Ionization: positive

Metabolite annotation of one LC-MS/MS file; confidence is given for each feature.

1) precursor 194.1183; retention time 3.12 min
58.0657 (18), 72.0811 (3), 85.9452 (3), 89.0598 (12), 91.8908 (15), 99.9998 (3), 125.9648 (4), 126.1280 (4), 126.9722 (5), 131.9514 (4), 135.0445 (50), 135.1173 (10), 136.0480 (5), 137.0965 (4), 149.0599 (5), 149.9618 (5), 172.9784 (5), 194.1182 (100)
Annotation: Main product ions: 135.1173 C10H15+, 135.0445 C8H7O2+, 58.0657 C3H8N+. Ion formula C11H16NO2+; adduct and structure open.
Candidates, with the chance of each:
- (3-carboxyphenyl)methyl-trimethylazanium, C[N+](C)(C)Cc1cccc(C(=O)O)c1 as [M]+, p=0.22
- (4-carboxyphenyl)methyl-trimethylazanium, C[N+](C)(C)Cc1ccc(C(=O)O)cc1 as [M]+, p=0.17
- 1,3-Benzodioxolylbutanamine, CCC(N)Cc1ccc2c(c1)OCO2 as [M+H]+, p=0.11
- C[N+](C)(C)CC(=O)c1ccc(O)cc1 as [M]+ (in silico), p=0.03
- none of these, p=0.47

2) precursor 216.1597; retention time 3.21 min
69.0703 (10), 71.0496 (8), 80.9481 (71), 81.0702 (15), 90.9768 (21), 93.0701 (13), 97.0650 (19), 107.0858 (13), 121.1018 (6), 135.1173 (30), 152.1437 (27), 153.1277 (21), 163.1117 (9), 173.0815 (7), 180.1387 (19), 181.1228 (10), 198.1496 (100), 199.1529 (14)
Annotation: Fragments: 198.1496 C11H20NO2+, 152.1437 C10H18N+, 135.1173 C10H15+. Ion formula C11H22NO3+; adduct and structure open.

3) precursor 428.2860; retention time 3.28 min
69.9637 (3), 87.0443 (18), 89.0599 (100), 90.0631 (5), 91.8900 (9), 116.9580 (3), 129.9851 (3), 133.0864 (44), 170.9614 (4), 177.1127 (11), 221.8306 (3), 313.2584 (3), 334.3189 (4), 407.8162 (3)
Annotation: Main product ions: 177.1127 C8H17O4+, 133.0864 C6H13O3+, 89.0599 C4H9O2+, 87.0443 C4H7O2+. Ion C19H42NO9+, likely [M+NH4]+ of C19H38O9; structure open.
Candidates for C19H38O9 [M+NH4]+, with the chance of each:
- C=CCOCCOCCOCCOCCOCCOCCOCCOCCO, p=0.33
- CC(C)(C)OC(=O)CCOCCOCCOCCOCCOCCOCCO, p=0.14
- C=C(C)OCCOCCOCCOCCOCCOCCOCCOCCO, p=0.08
- OCCOCCOCCOCCOCCOCCOCCOC1CCCCO1, p=0.04
- COC(=O)CCOCCOCCOCCOCCOCCOCCOC(C)C, p=0.03
- none of these, p=0.38

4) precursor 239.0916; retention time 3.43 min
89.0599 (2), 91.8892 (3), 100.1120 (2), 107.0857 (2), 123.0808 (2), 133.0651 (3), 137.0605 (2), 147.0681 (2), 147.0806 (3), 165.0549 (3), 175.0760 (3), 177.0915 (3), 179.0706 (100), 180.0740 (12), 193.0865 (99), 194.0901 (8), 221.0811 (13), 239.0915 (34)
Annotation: Fragments: 193.0865 C11H13O3+, 179.0706 C10H11O3+. Ion C12H15O5+, likely [M+H]+ of C12H14O5; structure open.
Candidates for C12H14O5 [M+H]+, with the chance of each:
- 3-carboxy-4-methyl-5-propylene-2-furanpropanoic acid, CC=Cc1oc(CCC(=O)O)c(C(=O)O)c1C, p=0.23
- 3,4-dimethyl-5-carboxyethyl-2-furanacrylic acid, Cc1c(C=CC(=O)O)oc(CCC(=O)O)c1C, p=0.05
- none of these, p=0.72

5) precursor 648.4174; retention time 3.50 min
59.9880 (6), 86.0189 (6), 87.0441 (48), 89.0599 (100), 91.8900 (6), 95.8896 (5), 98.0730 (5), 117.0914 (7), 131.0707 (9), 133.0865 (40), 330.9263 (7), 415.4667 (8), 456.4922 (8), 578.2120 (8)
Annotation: Fragments: 133.0865 C6H13O3+, 131.0707 C6H11O3+, 89.0599 C4H9O2+, 87.0441 C4H7O2+. Ion C29H62NO14+, likely [M+NH4]+ of C29H58O14; structure open.
Candidates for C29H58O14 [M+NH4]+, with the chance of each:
- COC(=O)CCOCCOCCOCCOCCOCCOCCOCCOCCOCCOCCOCCOC(C)C, p=0.24
- C=CCOCCOCCOCCOCCOCCOCCOCCOCCOCCOCCOCCOCCOCCO, p=0.20
- CC(C)(C)OC(=O)CCOCCOCCOCCOCCOCCOCCOCCOCCOCCOCCOCCO, p=0.07
- none of these, p=0.49

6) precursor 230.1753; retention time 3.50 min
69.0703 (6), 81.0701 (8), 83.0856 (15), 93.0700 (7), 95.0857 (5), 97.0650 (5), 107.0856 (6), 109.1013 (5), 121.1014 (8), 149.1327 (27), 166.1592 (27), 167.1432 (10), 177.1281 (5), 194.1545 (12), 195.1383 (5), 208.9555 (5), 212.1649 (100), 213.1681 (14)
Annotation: Fragment formulas: 212.1649 C12H22NO2+, 149.1327 C11H17+. Ion C12H24NO3+, likely [M+H]+ of C12H23NO3; structure open. Class: Fatty Acyls.
Candidates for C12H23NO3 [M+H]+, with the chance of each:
- 12-amino-12-oxododecanoic acid, NC(=O)CCCCCCCCCCC(=O)O (in silico), p=0.21
- none of these, p=0.79

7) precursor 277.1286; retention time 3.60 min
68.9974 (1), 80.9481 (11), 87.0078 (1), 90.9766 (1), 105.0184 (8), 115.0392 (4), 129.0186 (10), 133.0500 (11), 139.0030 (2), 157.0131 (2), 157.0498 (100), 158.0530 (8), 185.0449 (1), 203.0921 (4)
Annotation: The precursor loses C3H6O2 (methyl acetate or propionic acid) to 203.0921. [M+H]+, C12H20O7, CCOC(=O)CC(O)(CC(=O)OCC)C(=O)OCC, Triethyl citrate [level 2]

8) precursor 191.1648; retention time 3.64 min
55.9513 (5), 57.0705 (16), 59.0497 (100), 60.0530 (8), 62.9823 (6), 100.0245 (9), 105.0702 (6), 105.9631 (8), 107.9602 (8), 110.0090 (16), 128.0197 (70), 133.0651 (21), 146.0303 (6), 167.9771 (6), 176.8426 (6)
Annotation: Fragments: 59.0497 C3H7O+, 57.0705 C4H9+. Ion C10H23O3+, likely [M+H]+ of C10H22O3; structure open.
Candidates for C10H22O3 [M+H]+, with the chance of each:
- 1-(1-butoxypropan-2-yloxy)propan-2-ol, CCCCOCC(C)OCC(C)O, p=0.27
- 2-(2-butoxypropoxy)propan-1-ol, CCCCOC(C)COC(C)CO, p=0.05
- 3-(3-butoxypropoxy)propan-1-ol, CCCCOCCCOCCCO (in silico), p=0.03
- 1-(2-butoxypropoxy)propan-2-ol, CCCCOC(C)COCC(C)O, p=0.03
- none of these, p=0.62

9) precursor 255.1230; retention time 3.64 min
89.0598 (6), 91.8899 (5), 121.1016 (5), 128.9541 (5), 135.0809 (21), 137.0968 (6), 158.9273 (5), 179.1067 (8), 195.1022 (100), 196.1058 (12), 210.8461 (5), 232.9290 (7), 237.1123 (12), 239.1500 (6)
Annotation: Fragments: 195.1022 C11H15O3+, 135.0809 C9H11O+. Ion C13H19O5+, likely [M+H]+ of C13H18O5; structure open.
Candidates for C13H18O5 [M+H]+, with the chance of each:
- 3,4-dimethyl-5-carboxyethyl-2-furanbutanoic acid, Cc1c(CCCC(=O)O)oc(CCC(=O)O)c1C, p=0.49
- 4-methyl-5-carboxyethyl-2-furanpentanoic acid, Cc1cc(CCCCC(=O)O)oc1CCC(=O)O, p=0.11
- none of these, p=0.40

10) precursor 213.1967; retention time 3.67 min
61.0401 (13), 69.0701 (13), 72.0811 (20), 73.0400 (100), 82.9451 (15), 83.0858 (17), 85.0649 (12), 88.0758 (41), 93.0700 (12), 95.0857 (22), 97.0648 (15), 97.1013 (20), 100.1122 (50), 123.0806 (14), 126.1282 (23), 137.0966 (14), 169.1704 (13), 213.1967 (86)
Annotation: Peaks explained: 126.1282 C8H16N+, 100.1122 C6H14N+, 88.0758 C4H10NO+, 73.0400 C2H5N2O+. Ion C12H25N2O+, likely [M+H]+ of C12H24N2O; structure open.
Candidates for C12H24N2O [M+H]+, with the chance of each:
- C=CCCCCCCCCCNC(N)=O (in silico), p=0.12
- none of these, p=0.88

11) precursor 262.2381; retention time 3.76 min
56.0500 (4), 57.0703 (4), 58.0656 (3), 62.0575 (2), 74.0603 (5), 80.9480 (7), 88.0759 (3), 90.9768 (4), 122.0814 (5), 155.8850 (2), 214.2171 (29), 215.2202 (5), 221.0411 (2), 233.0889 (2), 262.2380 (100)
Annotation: Fragment formulas: 214.2171 C13H28NO+, 122.0814 C4H12NO3+, 74.0603 C3H8NO+, 57.0703 C4H9+. Ion formula C14H32NO3+; adduct and structure open. Class: Organonitrogen compounds.
Candidates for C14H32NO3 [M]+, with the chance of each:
- CCCCCCCCCC[N+](O)(CCO)CCO (in silico), p=0.15
- none of these, p=0.85

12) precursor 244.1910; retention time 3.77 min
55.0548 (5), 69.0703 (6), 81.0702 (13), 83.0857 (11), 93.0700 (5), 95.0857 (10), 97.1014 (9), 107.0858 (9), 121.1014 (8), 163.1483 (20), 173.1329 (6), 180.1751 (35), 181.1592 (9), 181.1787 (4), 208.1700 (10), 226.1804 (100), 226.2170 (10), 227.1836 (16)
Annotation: Fragment formulas: 226.1804 C13H24NO2+, 180.1751 C12H22N+, 163.1483 C12H19+. Ion C13H26NO3+, likely [M+H]+ of C13H25NO3; structure open.
Candidates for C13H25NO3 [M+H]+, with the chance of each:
- 13-amino-13-oxotridecanoic acid, NC(=O)CCCCCCCCCCCC(=O)O (in silico), p=0.21
- none of these, p=0.79

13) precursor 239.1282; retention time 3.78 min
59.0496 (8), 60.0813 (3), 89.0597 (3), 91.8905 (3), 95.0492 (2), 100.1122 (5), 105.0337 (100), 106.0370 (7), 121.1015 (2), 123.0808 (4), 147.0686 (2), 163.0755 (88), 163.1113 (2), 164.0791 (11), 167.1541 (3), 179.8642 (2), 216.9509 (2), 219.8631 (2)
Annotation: Assigned ions: 163.0755 C10H11O2+, 105.0337 C7H5O+, 59.0496 C3H7O+. Ion C13H19O4+, likely [M+H]+ of C13H18O4; structure open.
Candidates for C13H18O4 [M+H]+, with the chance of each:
- 2-[2-(2-methoxyethoxy)ethoxy]-1-phenylethanone, COCCOCCOCC(=O)c1ccccc1, p=0.14
- 1-(2-hydroxypropoxy)propan-2-yl benzoate, CC(O)COCC(C)OC(=O)c1ccccc1, p=0.09
- none of these, p=0.77

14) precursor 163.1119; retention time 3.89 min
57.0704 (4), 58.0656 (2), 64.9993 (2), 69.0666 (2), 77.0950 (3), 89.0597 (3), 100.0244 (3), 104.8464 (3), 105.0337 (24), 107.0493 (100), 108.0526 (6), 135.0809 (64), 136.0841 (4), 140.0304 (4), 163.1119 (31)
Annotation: Fragments: 135.0809 C9H11O+, 107.0493 C7H7O+, 105.0337 C7H5O+. Ion formula C11H15O+; adduct and structure open.
Candidates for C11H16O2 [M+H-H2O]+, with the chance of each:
- 1-(4-ethoxyphenyl)propan-1-ol, CCOc1ccc(C(O)CC)cc1, p=0.18
- none of these, p=0.82

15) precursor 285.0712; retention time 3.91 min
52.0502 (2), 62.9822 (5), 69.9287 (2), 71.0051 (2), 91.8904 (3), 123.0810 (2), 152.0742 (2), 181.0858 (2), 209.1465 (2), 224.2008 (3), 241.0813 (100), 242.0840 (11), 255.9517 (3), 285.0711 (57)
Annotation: No confident match or formula.

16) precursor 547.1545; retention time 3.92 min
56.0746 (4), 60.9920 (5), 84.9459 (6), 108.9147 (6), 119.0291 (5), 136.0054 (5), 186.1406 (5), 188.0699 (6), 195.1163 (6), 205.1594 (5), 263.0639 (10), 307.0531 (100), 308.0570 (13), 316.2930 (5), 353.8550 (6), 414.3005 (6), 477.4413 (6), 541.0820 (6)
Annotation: Unassigned.

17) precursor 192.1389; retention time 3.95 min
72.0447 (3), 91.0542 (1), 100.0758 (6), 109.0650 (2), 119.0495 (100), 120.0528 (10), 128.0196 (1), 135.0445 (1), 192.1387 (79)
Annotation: Ion formula C12H18NO+; adduct and structure open.

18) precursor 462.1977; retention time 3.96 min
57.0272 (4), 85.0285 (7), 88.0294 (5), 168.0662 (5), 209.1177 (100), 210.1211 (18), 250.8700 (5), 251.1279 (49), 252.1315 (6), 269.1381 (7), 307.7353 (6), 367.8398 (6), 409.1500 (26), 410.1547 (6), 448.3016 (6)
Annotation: Peaks explained: 409.1500 C20H25O9+, 269.1381 C14H21O5+, 251.1279 C14H19O4+, 209.1177 C12H17O3+, 168.0662 C8H10NO3+, 85.0285 C4H5O2+. Ion C20H32NO11+, likely [M+NH4]+ of C20H28O11; structure open.

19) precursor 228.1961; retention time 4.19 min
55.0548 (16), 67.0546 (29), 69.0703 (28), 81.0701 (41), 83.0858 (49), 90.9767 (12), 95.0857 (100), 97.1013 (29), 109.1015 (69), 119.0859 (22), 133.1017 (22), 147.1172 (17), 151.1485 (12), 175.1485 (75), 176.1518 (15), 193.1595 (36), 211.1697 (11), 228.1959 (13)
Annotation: Fragments: 175.1485 C13H19+, 109.1015 C8H13+, 95.0857 C7H11+. Ion formula C13H26NO2+; adduct and structure open.

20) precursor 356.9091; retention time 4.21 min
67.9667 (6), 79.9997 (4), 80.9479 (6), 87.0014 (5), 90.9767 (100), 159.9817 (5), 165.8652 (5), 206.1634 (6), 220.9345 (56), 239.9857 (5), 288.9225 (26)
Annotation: Not annotated.

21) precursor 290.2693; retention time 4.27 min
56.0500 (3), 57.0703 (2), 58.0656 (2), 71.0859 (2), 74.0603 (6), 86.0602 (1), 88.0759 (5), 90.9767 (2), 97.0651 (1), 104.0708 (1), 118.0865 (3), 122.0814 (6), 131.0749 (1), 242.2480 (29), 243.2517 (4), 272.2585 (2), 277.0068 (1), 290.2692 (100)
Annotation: Peaks explained: 242.2480 C15H32NO+, 122.0814 C4H12NO3+, 88.0759 C4H10NO+, 74.0603 C3H8NO+. Ion formula C16H36NO3+; adduct and structure open. Class: Organonitrogen compounds.

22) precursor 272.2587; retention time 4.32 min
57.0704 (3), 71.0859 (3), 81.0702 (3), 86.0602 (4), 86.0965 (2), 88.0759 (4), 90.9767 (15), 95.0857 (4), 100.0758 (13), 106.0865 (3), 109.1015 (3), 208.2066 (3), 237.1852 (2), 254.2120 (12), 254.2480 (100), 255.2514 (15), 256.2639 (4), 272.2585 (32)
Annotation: Ion C16H34NO2+, likely [M+H]+ of C16H33NO2; structure open.
Candidates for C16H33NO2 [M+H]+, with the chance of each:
- CCCCCCCCCCCCN1CCOC(O)C1 (in silico), p=0.11
- none of these, p=0.89

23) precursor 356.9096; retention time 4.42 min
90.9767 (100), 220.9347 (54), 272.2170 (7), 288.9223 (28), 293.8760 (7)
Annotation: Not annotated.

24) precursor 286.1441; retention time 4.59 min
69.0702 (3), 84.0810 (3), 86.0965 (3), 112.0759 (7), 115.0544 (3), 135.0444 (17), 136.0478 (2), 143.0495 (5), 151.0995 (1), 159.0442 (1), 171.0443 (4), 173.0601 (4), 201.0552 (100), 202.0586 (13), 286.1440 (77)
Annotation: Neutral losses: C5H11N (piperidine) to 201.0552. Putatively Piperine (C17H19NO3, [M+H]+): O=C(C=CC=Cc1ccc2c(c1)OCO2)N1CCCCC1

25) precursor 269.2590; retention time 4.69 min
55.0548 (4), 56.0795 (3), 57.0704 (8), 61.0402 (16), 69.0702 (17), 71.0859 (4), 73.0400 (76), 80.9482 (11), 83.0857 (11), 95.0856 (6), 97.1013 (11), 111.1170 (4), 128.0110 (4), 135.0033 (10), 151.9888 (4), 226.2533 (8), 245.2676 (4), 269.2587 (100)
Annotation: Assigned ions: 226.2533 C15H32N+, 97.1013 C7H13+, 83.0857 C6H11+, 73.0400 C2H5N2O+, 69.0702 C5H9+, 57.0704 C4H9+. Ion C16H33N2O+, likely [M+H]+ of C16H32N2O; structure open.

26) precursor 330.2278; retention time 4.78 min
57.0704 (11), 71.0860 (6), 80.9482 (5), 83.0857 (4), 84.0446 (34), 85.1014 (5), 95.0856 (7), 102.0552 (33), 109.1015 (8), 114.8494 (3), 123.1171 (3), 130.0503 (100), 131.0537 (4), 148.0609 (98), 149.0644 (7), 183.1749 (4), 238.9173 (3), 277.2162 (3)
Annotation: Fragment formulas: 148.0609 C5H10NO4+, 130.0503 C5H8NO3+, 109.1015 C8H13+, 102.0552 C4H8NO2+, 84.0446 C4H6NO+, 57.0704 C4H9+. Neutral formula C17H31NO5 ([M+H]+); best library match glutamate dodecanoic acid, SMILES CCCCCCCCCCCC(=O)NC(CCC(=O)O)C(=O)O. Branching and double-bond position are not determined by this spectrum.

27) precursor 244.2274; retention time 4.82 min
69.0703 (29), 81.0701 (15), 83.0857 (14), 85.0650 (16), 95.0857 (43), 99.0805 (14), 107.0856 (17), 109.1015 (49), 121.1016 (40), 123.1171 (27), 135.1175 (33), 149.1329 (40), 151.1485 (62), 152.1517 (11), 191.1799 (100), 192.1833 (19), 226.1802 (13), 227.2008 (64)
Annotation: Assigned ions: 227.2008 C14H27O2+, 191.1799 C14H23+, 151.1485 C11H19+. Ion formula C14H30NO2+; adduct and structure open.

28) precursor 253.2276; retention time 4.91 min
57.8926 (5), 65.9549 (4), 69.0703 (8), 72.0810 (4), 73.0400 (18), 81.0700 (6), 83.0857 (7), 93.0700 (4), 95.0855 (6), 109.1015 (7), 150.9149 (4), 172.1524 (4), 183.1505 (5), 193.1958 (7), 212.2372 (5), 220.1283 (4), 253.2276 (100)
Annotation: Main product ions: 193.1958 C14H25+, 73.0400 C2H5N2O+, 69.0703 C5H9+. Ion formula C15H29N2O+; adduct and structure open.

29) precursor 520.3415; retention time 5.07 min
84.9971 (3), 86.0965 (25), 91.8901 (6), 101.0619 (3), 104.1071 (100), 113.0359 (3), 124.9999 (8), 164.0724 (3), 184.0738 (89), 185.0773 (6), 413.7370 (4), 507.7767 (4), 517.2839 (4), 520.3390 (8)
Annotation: Fragment formulas: 184.0738 C5H15NO4P+, 104.1071 C5H14NO+. lysophosphatidylcholine; LPC 18:2; C26H50NO7P; [M+H]+.
